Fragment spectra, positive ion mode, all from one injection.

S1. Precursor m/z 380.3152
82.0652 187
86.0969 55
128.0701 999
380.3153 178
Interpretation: Likely formula C23H41NO3 ([M+H]+, ion C23H42NO3+). Estimated probability 0.91. RT 13.1 min.
Assigned peaks: m/z 82.0652 C5H8N+; m/z 86.0969 C5H12N+; m/z 128.0701 C6H10NO2+; m/z 380.3153 precursor

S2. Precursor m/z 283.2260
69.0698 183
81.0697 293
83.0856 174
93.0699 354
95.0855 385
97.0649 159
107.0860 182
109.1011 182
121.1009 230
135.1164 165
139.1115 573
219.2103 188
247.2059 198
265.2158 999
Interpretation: The ion is C17H31O3+. Estimated probability 0.99. RT 13.2 min.
Assigned peaks: m/z 69.0698 C5H9+; m/z 81.0697 C6H9+; m/z 83.0856 C6H11+; m/z 93.0699 C7H9+; m/z 95.0855 C7H11+; m/z 97.0649 C6H9O+; m/z 107.0860 C8H11+; m/z 109.1011 C8H13+; m/z 121.1009 C9H13+; m/z 135.1164 C10H15+; m/z 139.1115 C9H15O+; m/z 219.2103 C16H27+ loss of CH2O2 + H2O; m/z 247.2059 C17H27O+ loss of 2 H2O; m/z 265.2158 C17H29O2+ loss of H2O

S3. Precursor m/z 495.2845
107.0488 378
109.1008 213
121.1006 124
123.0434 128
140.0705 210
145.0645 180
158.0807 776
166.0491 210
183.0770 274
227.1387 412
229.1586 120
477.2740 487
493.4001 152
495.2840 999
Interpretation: Likely formula C29H38N2O5 ([M+H]+, ion C29H39N2O5+). Estimated probability 0.95. RT 13.4 min.
Structure candidates for C29H38N2O5 [M+H]+, most likely first: Ikarugamycin epoxide, CCC1C(C)CC2C3CC4C=CC(O)=C5C(=O)NC(CCCNC(=O)C=CCC4C3C3OC3C12)C5=O 0.13; Xanthobaccin C, CCC1CC2CC3C4CC=CC(=O)NCCCC5NC(=O)C(=C5O)C(=O)C=CC4CC(=O)C3C2C1C 0.07; other 0.80
Assigned peaks: m/z 107.0488 C7H7O+; m/z 109.1008 C8H13+; m/z 121.1006 C9H13+; m/z 123.0434 C7H7O2+; m/z 140.0705 C7H10NO2+; m/z 145.0645 C10H9O+; m/z 158.0807 C7H12NO3+; m/z 166.0491 C8H8NO3+; m/z 183.0770 C8H11N2O3+; m/z 227.1387 C11H19N2O3+; m/z 229.1586 C16H21O+; m/z 477.2740 C29H37N2O4+ loss of H2O; m/z 495.2840 precursor

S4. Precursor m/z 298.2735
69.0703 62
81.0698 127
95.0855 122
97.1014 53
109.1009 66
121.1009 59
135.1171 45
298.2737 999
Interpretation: The ion is C18H36NO2+. Estimated probability 0.99. RT 13.7 min.
Assigned peaks: m/z 69.0703 C5H9+; m/z 81.0698 C6H9+; m/z 95.0855 C7H11+; m/z 97.1014 C7H13+; m/z 109.1009 C8H13+; m/z 121.1009 C9H13+; m/z 135.1171 C10H15+; m/z 298.2737 precursor

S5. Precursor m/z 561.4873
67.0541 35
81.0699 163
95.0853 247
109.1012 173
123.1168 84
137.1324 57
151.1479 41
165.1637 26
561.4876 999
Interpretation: The ion is C36H65O4+. Estimated probability 1.00. RT 13.9 min.
Assigned peaks: m/z 67.0541 C5H7+; m/z 81.0699 C6H9+; m/z 95.0853 C7H11+; m/z 109.1012 C8H13+; m/z 123.1168 C9H15+; m/z 137.1324 C10H17+; m/z 151.1479 C11H19+; m/z 165.1637 C12H21+; m/z 561.4876 precursor

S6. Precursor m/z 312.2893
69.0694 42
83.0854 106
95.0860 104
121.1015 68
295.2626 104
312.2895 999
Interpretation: The ion is C19H38NO2+. Estimated probability 1.00. RT 14.5 min.
Assigned peaks: m/z 69.0694 C5H9+; m/z 83.0854 C6H11+; m/z 95.0860 C7H11+; m/z 121.1015 C9H13+; m/z 295.2626 C19H35O2+ loss of NH3; m/z 312.2895 precursor

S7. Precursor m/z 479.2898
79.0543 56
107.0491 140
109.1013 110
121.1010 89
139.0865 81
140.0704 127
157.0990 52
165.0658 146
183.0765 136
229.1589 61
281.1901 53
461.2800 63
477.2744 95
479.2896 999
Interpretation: Likely formula C29H38N2O4 ([M+H]+, ion C29H39N2O4+). Estimated probability 0.95. RT 14.5 min.
Structure candidates for C29H38N2O4 [M+H]+, most likely first: Ikarugamycin, CCC1C(C)CC2C1C=CC1C3CC=CC(=O)NCCCC4NC(=O)C(=C(O)C=CC3CC12)C4=O 0.44; pactamide C, CCC1CC2CC3C=CC=CC(=O)NCCCC4NC(=O)C(=C4O)C(=O)C=CC=CCC3C2C1C 0.09; other 0.47
Assigned peaks: m/z 79.0543 C6H7+; m/z 107.0491 C7H7O+; m/z 109.1013 C8H13+; m/z 121.1010 C9H13+; m/z 139.0865 C7H11N2O+; m/z 140.0704 C7H10NO2+; m/z 165.0658 C8H9N2O2+; m/z 183.0765 C8H11N2O3+; m/z 229.1589 C16H21O+; m/z 281.1901 C20H25O+; m/z 461.2800 C29H37N2O3+ loss of H2O; m/z 479.2896 precursor

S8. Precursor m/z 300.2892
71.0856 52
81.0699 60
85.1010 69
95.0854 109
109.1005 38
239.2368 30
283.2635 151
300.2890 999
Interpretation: The ion is C18H38NO2+. Class: Organonitrogen compounds. Estimated probability 1.00. RT 14.6 min.
Assigned peaks: m/z 71.0856 C5H11+; m/z 81.0699 C6H9+; m/z 85.1010 C6H13+; m/z 95.0854 C7H11+; m/z 109.1005 C8H13+; m/z 239.2368 C16H31O+ loss of C2H7NO; m/z 283.2635 C18H35O2+ loss of NH3; m/z 300.2890 precursor

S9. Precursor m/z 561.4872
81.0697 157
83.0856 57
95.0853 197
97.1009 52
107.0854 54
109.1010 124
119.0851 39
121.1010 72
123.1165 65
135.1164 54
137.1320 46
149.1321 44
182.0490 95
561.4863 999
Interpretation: The ion is C36H65O4+. Estimated probability 1.00. RT 14.6 min.
Assigned peaks: m/z 81.0697 C6H9+; m/z 83.0856 C6H11+; m/z 95.0853 C7H11+; m/z 97.1009 C7H13+; m/z 107.0854 C8H11+; m/z 109.1010 C8H13+; m/z 119.0851 C9H11+; m/z 121.1010 C9H13+; m/z 123.1165 C9H15+; m/z 135.1164 C10H15+; m/z 137.1320 C10H17+; m/z 149.1321 C11H17+; m/z 561.4863 precursor

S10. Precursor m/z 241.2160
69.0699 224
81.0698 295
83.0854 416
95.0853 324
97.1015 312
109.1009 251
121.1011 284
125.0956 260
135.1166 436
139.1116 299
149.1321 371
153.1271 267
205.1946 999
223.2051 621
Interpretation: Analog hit: 3-hydroxylauric acid | CCCCCCCCCC(O)CC(=O)O | [M+H-H2O]+ | delta +42.0470 | +C3H6. That gives C15H29O2+. Probably C3H6 more (longer chain); the site is not known. The formula is firmer than the structure. RT 14.8 min.
Assigned peaks: m/z 81.0698 C6H9+; m/z 83.0854 C6H11+; m/z 95.0853 C7H11+; m/z 97.1015 C7H13+; m/z 109.1009 C8H13+; m/z 121.1011 C9H13+; m/z 125.0956 C8H13O+; m/z 139.1116 C9H15O+; m/z 153.1271 C10H17O+ loss of C5H12O; m/z 205.1946 C15H25+ loss of 2 H2O; m/z 223.2051 C15H27O+ loss of H2O

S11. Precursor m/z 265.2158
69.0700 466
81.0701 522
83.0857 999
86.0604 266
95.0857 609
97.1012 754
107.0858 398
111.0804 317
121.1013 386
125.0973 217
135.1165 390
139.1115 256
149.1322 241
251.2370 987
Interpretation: The ion is C17H29O2+. Estimated probability 0.99. RT 15.1 min.
Assigned peaks: m/z 69.0700 C5H9+; m/z 81.0701 C6H9+; m/z 83.0857 C6H11+; m/z 95.0857 C7H11+; m/z 97.1012 C7H13+; m/z 107.0858 C8H11+; m/z 111.0804 C7H11O+; m/z 121.1013 C9H13+; m/z 135.1165 C10H15+; m/z 139.1115 C9H15O+; m/z 149.1322 C11H17+

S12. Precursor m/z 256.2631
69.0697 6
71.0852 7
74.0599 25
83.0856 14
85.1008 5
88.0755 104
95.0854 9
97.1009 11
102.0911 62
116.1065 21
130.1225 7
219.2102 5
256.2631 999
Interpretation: Neutral formula C16H33NO ([M+H]+); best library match Palmitamide, SMILES CCCCCCCCCCCCCCCC(N)=O. Shorthand FA 16:0 amide. Chain isomers are possible. RT 15.5 min.
Assigned peaks: m/z 69.0697 C5H9+; m/z 71.0852 C5H11+; m/z 74.0599 C3H8NO+; m/z 83.0856 C6H11+; m/z 85.1008 C6H13+; m/z 88.0755 C4H10NO+; m/z 95.0854 C7H11+; m/z 97.1009 C7H13+; m/z 102.0911 C5H12NO+; m/z 116.1065 C6H14NO+; m/z 130.1225 C7H16NO+; m/z 256.2631 precursor

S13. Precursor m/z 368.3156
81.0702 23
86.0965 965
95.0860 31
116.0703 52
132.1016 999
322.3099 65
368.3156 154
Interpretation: [M+H]+ of FA 16:1 amide of leucine, C22H41NO3; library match, given at the level the spectrum supports. RT 15.6 min.
Assigned peaks: m/z 81.0702 C6H9+; m/z 86.0965 C5H12N+; m/z 95.0860 C7H11+; m/z 132.1016 C6H14NO2+; m/z 322.3099 C21H40NO+ loss of CH2O2; m/z 368.3156 precursor

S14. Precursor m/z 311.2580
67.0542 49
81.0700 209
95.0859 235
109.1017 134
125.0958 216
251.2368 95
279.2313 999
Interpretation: The ion is C19H35O3+. Class: Fatty Acyls. Estimated probability 1.00. RT 15.8 min.
Assigned peaks: m/z 67.0542 C5H7+; m/z 81.0700 C6H9+; m/z 95.0859 C7H11+; m/z 109.1017 C8H13+; m/z 125.0958 C8H13O+; m/z 251.2368 C17H31O+ loss of C2H4O2; m/z 279.2313 C18H31O2+ loss of CH4O

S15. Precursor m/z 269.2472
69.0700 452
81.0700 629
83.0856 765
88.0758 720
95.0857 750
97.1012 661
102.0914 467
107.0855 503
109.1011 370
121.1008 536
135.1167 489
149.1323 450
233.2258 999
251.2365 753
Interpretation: The ion is C17H33O2+. Class: Fatty Acyls. Estimated probability 0.99. RT 16.3 min.
Assigned peaks: m/z 69.0700 C5H9+; m/z 81.0700 C6H9+; m/z 83.0856 C6H11+; m/z 95.0857 C7H11+; m/z 97.1012 C7H13+; m/z 107.0855 C8H11+; m/z 109.1011 C8H13+; m/z 121.1008 C9H13+; m/z 135.1167 C10H15+; m/z 233.2258 C17H29+ loss of 2 H2O; m/z 251.2365 C17H31O+ loss of H2O

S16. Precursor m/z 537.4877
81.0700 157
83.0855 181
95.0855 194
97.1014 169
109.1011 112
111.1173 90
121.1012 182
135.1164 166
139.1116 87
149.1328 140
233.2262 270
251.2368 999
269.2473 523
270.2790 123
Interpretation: The ion is C34H65O4+. Class: Fatty Acyls. Estimated probability 1.00. RT 16.3 min.
Assigned peaks: m/z 81.0700 C6H9+; m/z 83.0855 C6H11+; m/z 95.0855 C7H11+; m/z 97.1014 C7H13+; m/z 109.1011 C8H13+; m/z 111.1173 C8H15+; m/z 121.1012 C9H13+; m/z 135.1164 C10H15+; m/z 139.1116 C9H15O+; m/z 149.1328 C11H17+; m/z 233.2262 C17H29+; m/z 251.2368 C17H31O+; m/z 269.2473 C17H33O2+

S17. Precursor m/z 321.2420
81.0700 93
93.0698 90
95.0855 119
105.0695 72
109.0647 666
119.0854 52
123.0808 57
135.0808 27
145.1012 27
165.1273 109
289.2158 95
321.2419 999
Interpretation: The ion is C20H33O3+. Estimated probability 1.00. RT 16.7 min.
Assigned peaks: m/z 81.0700 C6H9+; m/z 93.0698 C7H9+; m/z 95.0855 C7H11+; m/z 105.0695 C8H9+; m/z 109.0647 C7H9O+; m/z 119.0854 C9H11+; m/z 123.0808 C8H11O+; m/z 135.0808 C9H11O+; m/z 165.1273 C11H17O+; m/z 289.2158 C19H29O2+ loss of CH4O; m/z 321.2419 precursor

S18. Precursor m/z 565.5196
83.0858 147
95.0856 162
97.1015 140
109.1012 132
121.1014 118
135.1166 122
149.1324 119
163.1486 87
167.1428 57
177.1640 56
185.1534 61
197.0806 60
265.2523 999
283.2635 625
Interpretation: The ion is C36H69O4+. Estimated probability 1.00. RT 17.1 min.
Assigned peaks: m/z 83.0858 C6H11+; m/z 95.0856 C7H11+; m/z 97.1015 C7H13+; m/z 109.1012 C8H13+; m/z 121.1014 C9H13+; m/z 135.1166 C10H15+; m/z 149.1324 C11H17+; m/z 163.1486 C12H19+; m/z 167.1428 C11H19O+; m/z 177.1640 C13H21+; m/z 185.1534 C11H21O2+; m/z 265.2523 C18H33O+; m/z 283.2635 C18H35O2+

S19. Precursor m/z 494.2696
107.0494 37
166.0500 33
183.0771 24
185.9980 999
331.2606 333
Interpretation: No annotation. RT 17.1 min.

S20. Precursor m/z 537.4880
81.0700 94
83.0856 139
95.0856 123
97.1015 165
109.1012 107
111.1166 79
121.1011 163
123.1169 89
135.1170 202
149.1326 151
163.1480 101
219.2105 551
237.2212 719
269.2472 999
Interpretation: The ion is C34H65O4+. Estimated probability 0.99. RT 17.9 min.
Assigned peaks: m/z 81.0700 C6H9+; m/z 83.0856 C6H11+; m/z 95.0856 C7H11+; m/z 97.1015 C7H13+; m/z 109.1012 C8H13+; m/z 111.1166 C8H15+; m/z 121.1011 C9H13+; m/z 123.1169 C9H15+; m/z 135.1170 C10H15+; m/z 149.1326 C11H17+; m/z 163.1480 C12H19+; m/z 219.2105 C16H27+; m/z 237.2212 C16H29O+; m/z 269.2472 C17H33O2+

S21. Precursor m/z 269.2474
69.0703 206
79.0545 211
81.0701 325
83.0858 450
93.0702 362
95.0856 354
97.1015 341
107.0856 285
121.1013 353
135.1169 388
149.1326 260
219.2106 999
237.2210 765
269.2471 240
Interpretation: The ion is C17H33O2+. Class: Fatty Acyls. May be an in-source fragment. Estimated probability 1.00. RT 17.9 min.
Assigned peaks: m/z 69.0703 C5H9+; m/z 79.0545 C6H7+; m/z 81.0701 C6H9+; m/z 83.0858 C6H11+; m/z 93.0702 C7H9+; m/z 95.0856 C7H11+; m/z 97.1015 C7H13+; m/z 107.0856 C8H11+; m/z 121.1013 C9H13+; m/z 135.1169 C10H15+; m/z 219.2106 C16H27+ loss of CH6O2; m/z 237.2210 C16H29O+ loss of CH4O; m/z 269.2471 precursor

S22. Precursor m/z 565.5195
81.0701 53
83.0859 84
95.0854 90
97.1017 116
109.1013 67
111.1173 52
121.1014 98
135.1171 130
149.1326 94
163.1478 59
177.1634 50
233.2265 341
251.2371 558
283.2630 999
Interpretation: The ion is C36H69O4+. Estimated probability 1.00. RT 18.6 min.
Assigned peaks: m/z 81.0701 C6H9+; m/z 83.0859 C6H11+; m/z 95.0854 C7H11+; m/z 97.1017 C7H13+; m/z 109.1013 C8H13+; m/z 111.1173 C8H15+; m/z 121.1014 C9H13+; m/z 135.1171 C10H15+; m/z 149.1326 C11H17+; m/z 163.1478 C12H19+; m/z 177.1634 C13H21+; m/z 233.2265 C17H29+; m/z 251.2371 C17H31O+; m/z 283.2630 C18H35O2+

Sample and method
Source: Pseudoalteromonas
Acquired on: impact II
Sample: strain: DL2-H1; medium: agar; extract: Lyophilized
Title: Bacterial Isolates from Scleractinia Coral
